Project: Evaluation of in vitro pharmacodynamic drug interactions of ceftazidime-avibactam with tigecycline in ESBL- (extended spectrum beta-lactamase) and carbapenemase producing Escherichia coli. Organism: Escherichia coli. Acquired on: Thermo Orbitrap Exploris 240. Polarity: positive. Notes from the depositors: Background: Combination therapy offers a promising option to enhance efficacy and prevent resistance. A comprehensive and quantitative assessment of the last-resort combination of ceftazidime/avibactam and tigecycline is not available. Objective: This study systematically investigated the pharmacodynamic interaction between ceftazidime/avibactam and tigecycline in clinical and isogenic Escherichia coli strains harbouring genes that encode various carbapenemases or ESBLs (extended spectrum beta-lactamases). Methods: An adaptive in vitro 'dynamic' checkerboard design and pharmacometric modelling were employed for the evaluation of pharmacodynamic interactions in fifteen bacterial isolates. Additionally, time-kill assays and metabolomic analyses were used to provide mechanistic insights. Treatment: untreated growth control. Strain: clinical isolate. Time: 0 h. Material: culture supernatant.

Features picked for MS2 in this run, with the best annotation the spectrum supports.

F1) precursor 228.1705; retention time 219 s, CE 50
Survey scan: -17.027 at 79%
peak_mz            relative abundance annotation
70.0651            100.0              C4H8N+
72.0808            19.1               C4H10N+
82.0652            5.4                C5H8N+
84.0807            20.4               C5H10N+
85.0395            8.8                C3H5N2O+
86.0964            3.7
99.0916            14.5               C5H11N2+
112.0759           7.6                C6H10NO+
113.0346           3.3
127.0864           20.8               C6H11N2O+
138.1276           5.9                C9H16N+
141.0666           4.0
167.0731           6.4
168.0806           3.1
182.0965           9.2
183.1487           10.4               C10H19N2O+
211.1440           35.4               C11H19N2O2+
228.1726           7.8                precursor
The ion is C11H22N3O2+.
Chance of each structure for C11H21N3O2 [M+H]+: CC(C)CC1NC(=O)C(CCCN)NC1=O (in silico), p=0.07; 3-(4-aminobutyl)-6-propan-2-ylpiperazine-2,5-dione, CC(C)C1NC(=O)C(CCCCN)NC1=O (in silico), p=0.04; none of these, p=0.89

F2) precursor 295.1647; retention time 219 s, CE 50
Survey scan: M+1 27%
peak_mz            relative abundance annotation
70.0648            1.4
86.0964            9.0                C5H12N+
91.0542            38.0               C7H7+
95.0603            5.8
110.0714           5.1
112.1124           2.2
118.0652           1.8
119.0491           20.8               C8H7O+
121.0651           2.4                C8H9O+
136.0756           100.0              C8H10NO+
138.1027           2.1
164.0816           1.2
184.8428           1.3
Formula C15H22N2O4, ion [M+H]+. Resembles H-Tyr-Ile-OH (CCC(C)C(NC(=O)C(N)Cc1ccc(O)cc1)C(=O)O) but not peak for peak; possibly an isomer. Could also be H-Tyr-Leu-OH (CC(C)CC(NC(=O)C(N)Cc1ccc(O)cc1)C(=O)O). Class: Organic acids and derivatives > Carboxylic acids and derivatives.

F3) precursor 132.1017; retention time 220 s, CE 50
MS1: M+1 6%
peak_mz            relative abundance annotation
41.0385            3.0                C3H5+
43.0541            3.1                C3H7+
44.0494            13.9               C2H6N+
56.0494            3.8
57.0334            11.9
58.0287            2.8
58.0649            1.2
68.0493            2.2
69.0698            4.8                C5H9+
84.0443            3.0
86.0599            2.5
86.0964            100.0              C5H12N+
132.1010           3.0                precursor
Level 3: C6H13NO2 | [M+H]+ | Leucine or isomer | CC(C)CC(N)C(=O)O Could also be Norleucine (CCCCC(N)C(=O)O).

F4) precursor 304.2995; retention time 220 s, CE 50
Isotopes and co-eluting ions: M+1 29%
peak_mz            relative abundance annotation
58.0651            35.0               C3H8N+
70.0650            3.9
73.8839            1.2
86.0967            1.7
91.0542            100.0              C7H7+
98.0599            13.8
120.0809           9.8                C8H10N+
130.0650           1.4
130.1131           1.2
147.0909           1.3
172.1114           2.5
175.0873           2.3
200.1073           4.1
212.2369           22.2               C14H30N+
217.1337           12.4
245.1283           28.2
287.1504           3.1
304.2997           26.3               precursor
Benzododecinium, CCCCCCCCCCCC[N+](C)(C)Cc1ccccc1 or a close isomer (C21H38N, [M]+). Likely class: Benzene and substituted derivatives.
Chance of each structure for C21H38N [M]+: Benzododecinium, CCCCCCCCCCCC[N+](C)(C)Cc1ccccc1, p=0.98; none of these, p=0.02

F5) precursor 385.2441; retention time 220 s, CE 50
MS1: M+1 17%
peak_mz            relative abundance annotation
69.0698            3.0
70.0650            100.0              C4H8N+
72.0809            2.7
84.0808            4.0
86.0963            18.1               C5H12N+
127.0865           28.2               C6H11N2O+
155.0813           15.2               C7H11N2O2+
171.1125           2.1
180.0288           1.6
195.2116           1.6
215.1395           22.7               C10H19N2O3+
226.1576           1.5
249.2818           1.5
272.1599           6.9                C12H22N3O4+
272.1919           1.5
Likely formula C18H32N4O5 ([M+H]+, ion C18H33N4O5+). Likely class: Polypeptides.
Chance of each structure for C18H32N4O5 [M+H]+: CCC(C)C(N)C(=O)NCC(=O)N1CCCC1C(=O)NC(C(=O)O)C(C)C (in silico), p=0.12; none of these, p=0.88

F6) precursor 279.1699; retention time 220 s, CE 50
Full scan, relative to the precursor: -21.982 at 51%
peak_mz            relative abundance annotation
58.0569            1.6
64.9221            1.7
69.0696            2.5
70.0650            100.0              C4H8N+
86.0964            35.8               C5H12N+
91.0546            2.3
103.0545           4.0
120.0807           51.4               C8H10N+
217.1934           1.9
Likely formula C15H22N2O3 ([M+H]+, ion C15H23N2O3+).
Chance of each structure for C15H22N2O3 [M+H]+: H-Leu-Phe-OH, CC(C)CC(N)C(=O)NC(Cc1ccccc1)C(=O)O, p=0.06; H-Ile-Phe, CCC(C)C(N)C(=O)NC(Cc1ccccc1)C(=O)O, p=0.05; Phenylalanylisoleucine, CCC(C)C(NC(=O)C(N)Cc1ccccc1)C(=O)O, p=0.05; H-Phe-Leu-OH, CC(C)CC(NC(=O)C(N)Cc1ccccc1)C(=O)O, p=0.04; none of these, p=0.80

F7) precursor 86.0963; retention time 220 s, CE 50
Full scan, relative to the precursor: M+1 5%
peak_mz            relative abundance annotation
41.0385            24.2               C3H5+
42.0338            4.6                C2H4N+
43.0541            14.4               C3H7+
44.0494            89.8               C2H6N+
56.0495            1.1
57.0573            10.1
58.0651            4.0                C3H8N+
67.0539            1.7
69.0698            45.2               C5H9+
86.0963            100.0              precursor
The ion is C5H12N+. Possibly formed in the source.

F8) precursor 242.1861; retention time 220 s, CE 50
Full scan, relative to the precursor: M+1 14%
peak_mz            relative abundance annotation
67.0541            6.0                C5H7+
69.0698            11.0               C5H9+
73.0397            3.3
84.0807            54.2               C5H10N+
85.0396            25.8               C3H5N2O+
86.0963            35.7               C5H12N+
96.0807            7.6                C6H10N+
112.0756           17.8               C6H10NO+
113.0346           9.8                C4H5N2O2+
113.1072           31.0               C6H13N2+
114.0425           2.8
129.1022           5.9                C6H13N2O+
141.1021           45.1               C7H13N2O+
152.1434           13.2               C10H18N+
169.0974           5.4                C8H13N2O2+
197.1647           27.1               C11H21N2O+
225.1597           100.0              C12H21N2O2+
242.1863           21.3               precursor
Likely formula C12H23N3O2 ([M+H]+, ion C12H24N3O2+).
Chance of each structure for C12H23N3O2 [M+H]+: 3-(4-aminobutyl)-6-(2-methylpropyl)piperazine-2,5-dione, CC(C)CC1NC(=O)C(CCCCN)NC1=O, p=0.34; 3-(4-aminobutyl)-6-[(2S)-butan-2-yl]piperazine-2,5-dione, CCC(C)C1NC(=O)C(CCCCN)NC1=O (in silico), p=0.12; none of these, p=0.54

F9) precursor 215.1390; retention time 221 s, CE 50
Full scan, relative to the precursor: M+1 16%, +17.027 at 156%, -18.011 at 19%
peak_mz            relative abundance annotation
55.0542            2.7                C4H7+
56.0494            1.3
70.0650            100.0              C4H8N+ pyrrolinium (proline/pyrrolidine immonium)
72.0807            14.1               C4H10N+ valine immonium
74.0599            2.0                C3H8NO+
84.0442            1.7                C4H6NO+
86.0962            3.7                C5H12N+
116.0705           11.7               C5H10NO2+ from *NC(C(=O)O)C(C)C
132.0652           2.1
215.1380           2.5                precursor
[M+H]+, C10H18N2O3, C1CCC(C(=O)NC(C(=O)O)C(C)C)N1, H-Pro-Val-OH [level 2] Possibly an in-source product of F5.

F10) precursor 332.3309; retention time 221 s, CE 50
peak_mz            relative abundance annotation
56.0493            2.2
58.0650            39.3               C3H8N+
60.0443            4.9
69.0697            2.8
72.0806            4.4                C4H10N+
74.0599            7.1
84.0440            1.4
86.0963            30.4               C5H12N+
91.0541            100.0              C7H7+
101.0709           2.4
128.1071           1.9
142.1224           2.4
143.1180           1.0
173.1283           9.5
187.1438           11.3
219.1335           1.0
240.2685           22.8               C16H34N+
332.3308           38.2               precursor
Benzyl-dimethyl-tetradecylammonium, CCCCCCCCCCCCCC[N+](C)(C)Cc1ccccc1 or a close isomer (C23H42N, [M]+).
Chance of each structure for C23H42N [M]+: Benzyl-dimethyl-tetradecylammonium, CCCCCCCCCCCCCC[N+](C)(C)Cc1ccccc1, p=0.91; none of these, p=0.09

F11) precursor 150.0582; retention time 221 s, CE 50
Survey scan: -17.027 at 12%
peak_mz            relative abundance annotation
56.0494            100.0              C3H6N+
61.0106            77.5               C2H5S+
74.0601            5.6
87.0264            6.2
102.0553           12.5               C4H8NO2+
104.0527           38.9               C4H10NS+
133.0316           26.3               C5H9O2S+
Methionine, C5H11NO2S, [M+H]+, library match (level 2). SMILES CSCCC(N)C(=O)O

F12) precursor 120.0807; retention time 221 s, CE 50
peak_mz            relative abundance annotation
41.0135            0.7
41.0320            0.7
42.0337            2.5                C2H4N+
51.9590            0.9
56.0494            21.7               C3H6N+
57.0334            1.8
74.0600            21.1
77.0385            2.9                C6H5+
91.0540            4.8                C7H7+
93.0698            9.4                C7H9+
95.0488            1.8
102.0549           4.0
103.0541           50.4               C8H7+
105.0447           2.3
118.0649           1.4
120.0807           100.0              precursor
The ion is C8H10N+. Possibly formed in the source.

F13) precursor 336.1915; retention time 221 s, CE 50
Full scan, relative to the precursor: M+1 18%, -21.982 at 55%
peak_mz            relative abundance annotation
55.0542            3.4
72.0807            47.9               C4H10N+
103.0542           2.7
120.0807           100.0              C8H10N+
189.1230           1.8
219.1490           12.0               C13H19N2O+
The ion is C17H26N3O4+.

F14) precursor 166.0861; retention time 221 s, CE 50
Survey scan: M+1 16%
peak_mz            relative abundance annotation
79.0541            2.7                C6H7+
83.0600            1.1
91.0541            1.4                C7H7+
93.0697            2.3                C7H9+
95.0601            1.2
103.0541           14.8               C8H7+
107.0493           3.0                C7H7O+
110.0714           3.2
120.0806           100.0              C8H10N+
131.0491           2.2                C9H7O+
Putatively Phenylalanine (C9H11NO2, [M+H]+): NC(Cc1ccccc1)C(=O)O

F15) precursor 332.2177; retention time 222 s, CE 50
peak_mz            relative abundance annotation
56.0494            3.0
58.0650            40.7               C3H8N+
60.0443            4.2                C2H6NO+
69.0697            3.5
72.0806            4.5                C4H10N+
74.0599            8.6                C3H8NO+
86.0963            30.7               C5H12N+
91.0541            100.0              C7H7+
101.0710           3.7
128.1070           1.3
142.1226           2.5
173.1283           10.4               C8H17N2O2+
187.1441           12.5               C9H19N2O2+
219.1353           1.1
240.2686           25.2
Likely formula C15H29N3O5 ([M+H]+, ion C15H30N3O5+).
Chance of each structure for C15H29N3O5 [M+H]+: Ile-Thr-Val, CCC(C)C(N)C(=O)NC(C(=O)NC(C(=O)O)C(C)C)C(C)O, p=0.50; Leu-Thr-Val, CC(C)CC(N)C(=O)NC(C(=O)NC(C(=O)O)C(C)C)C(C)O, p=0.08; none of these, p=0.42

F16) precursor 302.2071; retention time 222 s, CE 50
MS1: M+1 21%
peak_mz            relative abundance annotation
72.0808            12.4               C4H10N+
81.9473            5.3
84.8834            4.2
86.0963            100.0              C5H12N+
132.1015           4.7                C6H14NO2+
143.1178           51.8               C7H15N2O+
Likely formula C14H27N3O4 ([M+H]+, ion C14H28N3O4+).
Chance of each structure for C14H27N3O4 [M+H]+: Gly-Ile-Ile, CCC(C)C(NC(=O)C(NC(=O)CN)C(C)CC)C(=O)O, p=0.17; Gly-Leu-Ile, CCC(C)C(NC(=O)C(CC(C)C)NC(=O)CN)C(=O)O, p=0.05; Gly-Ile-Leu, CCC(C)C(NC(=O)CN)C(=O)NC(CC(C)C)C(=O)O, p=0.04; none of these, p=0.74

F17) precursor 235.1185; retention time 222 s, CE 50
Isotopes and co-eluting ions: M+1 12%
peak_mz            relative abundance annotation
70.0650            34.3               C4H8N+
81.0449            3.2                C4H5N2+
82.0525            17.0
83.0603            6.1                C4H7N2+
93.0446            3.6                C5H5N2+
95.0603            1.3                C5H7N2+
98.0604            1.5                C5H8NO+
110.0712           100.0              C5H8N3+
121.0398           3.1                C6H5N2O+
123.0553           1.8                C6H7N2O+
138.0661           2.8                C6H8N3O+
149.0704           1.3                C8H9N2O+
154.0738           1.6
162.1025           12.7               C9H12N3+
166.0611           6.2                C7H8N3O2+
207.1238           7.1                C10H15N4O+
217.1086           5.0                C11H13N4O+
235.1190           92.6               precursor
Putatively Cyclo(his-pro) (C11H14N4O2, [M+H]+): O=C1NC(Cc2cnc[nH]2)C(=O)N2CCCC12

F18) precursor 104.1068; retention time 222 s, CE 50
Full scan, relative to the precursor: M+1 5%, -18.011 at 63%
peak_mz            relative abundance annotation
42.0337            0.6
44.0494            0.7                C2H6N+
45.0335            7.1                C2H5O+
56.0493            0.6
58.0650            2.5                C3H8N+ dimethyliminium
59.0728            0.9
60.0807            23.4               C3H10N+ protonated trimethylamine
104.1069           100.0              precursor
[M]+, C5H14NO, C[N+](C)(C)CCO, Choline [level 2]. (Organic nitrogen compounds > Organonitrogen compounds)

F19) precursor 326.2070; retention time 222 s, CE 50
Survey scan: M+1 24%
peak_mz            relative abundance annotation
70.0650            100.0              C4H8N+
86.0963            5.2                C5H12N+
98.0601            2.7
116.0705           5.7                C5H10NO2+
126.0548           1.4
183.1490           10.6               C10H19N2O+
229.1545           12.2               C11H21N2O3+
326.2061           1.4                precursor
Likely formula C16H27N3O4 ([M+H]+, ion C16H28N3O4+).
Chance of each structure for C16H27N3O4 [M+H]+: Pro-Ile-Pro, CCC(C)C(NC(=O)C1CCCN1)C(=O)N1CCCC1C(=O)O, p=0.16; Ile-Pro-Pro, CCC(C)C(N)C(=O)N1CCCC1C(=O)N1CCCC1C(=O)O, p=0.08; Pro-Leu-Pro, CC(C)CC(NC(=O)C1CCCN1)C(=O)N1CCCC1C(=O)O, p=0.07; none of these, p=0.69

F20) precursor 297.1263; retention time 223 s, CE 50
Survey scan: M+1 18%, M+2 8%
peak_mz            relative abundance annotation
56.0494            100.0              C3H6N+
61.0106            75.0               C2H5S+
74.0601            2.7                C3H8NO+
91.0544            3.2                C7H7+
103.0545           1.8
104.0528           59.4               C4H10NS+
110.0717           2.9
120.0806           37.8               C8H10N+
166.0862           8.4                C9H12NO2+
175.0868           1.7                C10H11N2O+
232.0973           2.3                C13H14NO3+
249.1236           2.8                C13H17N2O3+
Tentative: H-Met-Phe-OH (C14H20N2O3S, [M+H]+), CSCCC(N)C(=O)NC(Cc1ccccc1)C(=O)O, or a close isomer.

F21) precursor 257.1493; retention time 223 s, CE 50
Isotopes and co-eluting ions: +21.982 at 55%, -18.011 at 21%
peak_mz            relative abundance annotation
55.0543            15.8               C4H7+
56.0496            6.9                C3H6N+
70.0651            48.1               C4H8N+
82.0651            4.9                C5H8N+
98.0600            89.2               C5H8NO+
98.0964            100.0              C6H12N+
112.1124           21.9               C7H14N+
126.0554           14.6               C6H8NO2+
170.1368           4.6
198.1309           6.4
211.1432           5.8                C11H19N2O2+
221.9185           4.4
225.0213           4.2
The ion is C12H21N2O4+. Likely class: Carboxylic acids and derivatives.
Chance of each structure for C12H20N2O4 [M+H]+: CCC(C)C(NC(=O)C1CCCN1C=O)C(=O)O (in silico), p=0.06; CC(C)CC(NC(=O)C1CCCN1C=O)C(=O)O (in silico), p=0.04; none of these, p=0.90

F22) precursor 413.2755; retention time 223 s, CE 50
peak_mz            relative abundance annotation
55.0540            7.0                C4H7+
70.0651            27.9               C4H8N+
72.0807            100.0              C4H10N+
86.0965            5.4                C5H12N+
98.0970            4.3                C6H12N+
116.0705           23.4               C5H10NO2+
171.1490           33.6               C9H19N2O+
199.1441           19.3               C10H19N2O2+
224.7948           4.1
300.2046           5.2
Likely formula C20H36N4O5 ([M+H]+, ion C20H37N4O5+).
Chance of each structure for C20H36N4O5 [M+H]+: CC(C)C(N)C(=O)NC(C(=O)NC(C(=O)N1CCCC1C(=O)O)C(C)C)C(C)C (in silico), p=0.21; none of these, p=0.79

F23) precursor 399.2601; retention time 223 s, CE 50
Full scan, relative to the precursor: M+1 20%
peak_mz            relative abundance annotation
70.0650            100.0              C4H8N+
72.0807            13.5               C4H10N+
143.1174           5.3                C7H15N2O+
183.1490           2.1
229.1549           25.7               C11H21N2O3+
Likely formula C19H34N4O5 ([M+H]+, ion C19H35N4O5+).
Chance of each structure for C19H34N4O5 [M+H]+: CCC(C)C(NC(=O)C1CCCN1C(=O)C(NC(=O)C(C)N)C(C)C)C(=O)O, p=0.10; CCC(C)C(NC(=O)C1CCCN1C(=O)C(C)NC(=O)C(N)C(C)C)C(=O)O (in silico), p=0.03; none of these, p=0.87

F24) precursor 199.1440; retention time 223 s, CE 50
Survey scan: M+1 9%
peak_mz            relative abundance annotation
55.0541            10.0               C4H7+
70.0650            5.1                C4H8N+
72.0807            100.0              C4H10N+
86.0962            5.5                C5H12N+
171.1489           1.7
The ion is C10H19N2O2+.

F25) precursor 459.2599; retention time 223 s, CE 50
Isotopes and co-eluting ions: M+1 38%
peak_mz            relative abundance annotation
55.0543            1.5                C4H7+
70.0650            100.0              C4H8N+
72.0807            14.5               C4H10N+
86.0965            1.7
98.0598            8.2                C5H8NO+
126.0551           2.9
169.1335           7.5                C9H17N2O+
197.1282           2.9
263.1395           13.8               C14H19N2O3+
360.1919           8.4                C19H26N3O4+
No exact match. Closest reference: Val-pro-pro, CC(C)C(N)C(=O)N1CCCC1C(=O)N1CCCC1C(=O)O ([M+H]+ 312.1918), shifted by +147.0684 (+C9H9NO). So [M+H]+ of C24H34N4O5.

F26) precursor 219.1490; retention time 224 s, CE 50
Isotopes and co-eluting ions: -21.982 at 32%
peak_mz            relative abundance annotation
55.0542            6.7                C4H7+
56.0492            1.2
60.0443            2.3
72.0807            38.5               C4H10N+
74.0599            3.0
86.0962            2.1
93.0696            2.5
103.0543           7.2                C8H7+
120.0806           100.0              C8H10N+
The ion is C13H19N2O+.

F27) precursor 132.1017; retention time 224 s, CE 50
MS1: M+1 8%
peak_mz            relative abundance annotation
41.0384            2.8                C3H5+
43.0541            3.0                C3H7+
44.0494            13.8               C2H6N+
46.0286            1.0
56.0494            3.4
57.0334            10.0
58.0286            3.4
58.0651            1.7
68.0493            2.5
69.0698            4.8                C5H9+
84.0444            2.8
86.0602            1.5
86.0963            100.0              C5H12N+
132.1019           3.0                precursor
C6H13NO2, [M+H]+: Leucine or an isomer (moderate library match). CC(C)CC(N)C(=O)O The spectrum does not separate it from Norleucine (CCCCC(N)C(=O)O). Class: Carboxylic acids and derivatives.

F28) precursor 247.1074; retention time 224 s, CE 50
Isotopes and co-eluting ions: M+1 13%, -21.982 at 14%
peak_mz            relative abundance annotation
56.0494            7.3                C3H6N+
68.0493            5.1                C4H6N+
70.0649            12.3               C4H8N+
72.0807            19.3               C4H10N+
102.0549           11.8               C4H8NO2+
103.0540           4.0
114.0549           2.9
120.0806           55.7               C8H10N+
130.0650           46.3               C9H8N+
132.0444           14.3               C8H6NO+
132.0805           5.3                C9H10N+
146.0598           6.7                C9H8NO+
158.0599           100.0              C10H8NO+
160.0751           12.1               C10H10NO+
175.0865           4.5                C10H11N2O+
184.0759           2.7
201.1021           59.6               C12H13N2O+
247.1078           18.6               precursor
Likely formula C13H14N2O3 ([M+H]+, ion C13H15N2O3+).
Chance of each structure for C13H14N2O3 [M+H]+: CC1NC(C(=O)O)CC12C(=O)Nc1ccccc12 (in silico), p=0.15; none of these, p=0.85

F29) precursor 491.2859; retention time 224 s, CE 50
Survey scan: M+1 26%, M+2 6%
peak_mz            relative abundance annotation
69.0697            1.0
70.0650            100.0              C4H8N+
72.0807            10.4               C4H10N+
86.0963            14.6               C5H12N+
136.0759           1.6
185.1647           3.3
279.1335           18.6               C14H19N2O4+
Likely formula C25H38N4O6 ([M+H]+, ion C25H39N4O6+). Likely class: Polypeptides.
Chance of each structure for C25H38N4O6 [M+H]+: CC(C)CC(NC(=O)C(N)C(C)C)C(=O)N1CCCC1C(=O)NC(Cc1ccc(O)cc1)C(=O)O (in silico), p=0.07; CCC(C)C(NC(=O)C(N)C(C)C)C(=O)N1CCCC1C(=O)NC(Cc1ccc(O)cc1)C(=O)O (in silico), p=0.05; none of these, p=0.88
